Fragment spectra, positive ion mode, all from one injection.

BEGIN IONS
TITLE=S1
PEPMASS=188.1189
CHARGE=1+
68.0492 11 C4H6N+
81.0446 9 C4H5N2+
94.0652 29 C6H8N+ (loss of C5H6N2)
95.0605 46 C5H7N2+ (loss of C6H7N)
96.0634 2
108.0809 4 C7H10N+ (loss of C4H4N2)
109.0759 2 C6H9N2+ (loss of C5H5N)
144.0805 3 C10H10N+ (loss of CH4N2)
171.0910 2 C11H11N2+ (loss of NH3)
188.1185 100 C11H14N3+ precursor
END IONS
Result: Ion formula C11H14N3+; adduct and structure open. (p = 0.99). RT 2.7 min.

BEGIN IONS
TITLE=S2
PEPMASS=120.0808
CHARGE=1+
65.0387 4 C5H5+ (loss of C3H5N)
77.0386 27 C6H5+ (loss of C2H5N)
78.0424 3
78.9847 8
91.0545 11 C7H7+ (loss of CH3N)
93.0700 8 C7H9+ (loss of HCN)
103.0544 52 C8H7+ (loss of NH3)
104.0572 3
105.0450 7
118.0655 4
120.0810 100 C8H10N+ precursor
END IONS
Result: Ion formula C8H10N+; adduct and structure open. May be an in-source fragment. (p = 1.00). RT 3.2 min.

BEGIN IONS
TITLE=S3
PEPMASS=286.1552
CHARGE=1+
68.0494 11 C4H6N+
77.0390 3
79.0541 5 C6H7+
82.0528 3
95.0608 51 C5H7N2+
112.0870 21 C5H10N3+
124.0763 4 C7H10NO+
135.0444 3
147.0811 3
174.0919 11 C11H12NO+
175.0758 21 C11H11O2+
175.0941 3
186.1015 3
204.1135 21 C11H14N3O+ (loss of C5H6O)
205.1208 9
226.1348 11 C14H16N3+ (loss of C2H4O2)
240.1499 12 C15H18N3+ (loss of CH2O2)
250.1348 3
258.1607 14 C15H20N3O+ (loss of CO)
268.1452 100 C16H18N3O+ (loss of H2O)
269.1487 18
286.1564 16 C16H20N3O2+ precursor
END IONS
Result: Formula C16H19N3O2 ([M+H]+), rings plus double bonds: 9. No structure assigned. RT 4.4 min.

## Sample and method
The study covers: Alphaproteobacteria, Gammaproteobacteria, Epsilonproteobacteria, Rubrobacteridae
Acquired on: maXis
Study design: Sixty difficult-to-grow marine and terrestrial bacterial strains from four phyla were cultivated and their intracellular metabolomes profiled by LC-MS/MS. The aim was to compare metabolic potential across strains and phyla and pre-select promising producers of novel natural products. The design has one extract per strain and no treatment groups.
This injection: method: C18 reversed phase, positive ESI, maXis QToF; material: bacterial cells; extract: acetone extract of biomass
Data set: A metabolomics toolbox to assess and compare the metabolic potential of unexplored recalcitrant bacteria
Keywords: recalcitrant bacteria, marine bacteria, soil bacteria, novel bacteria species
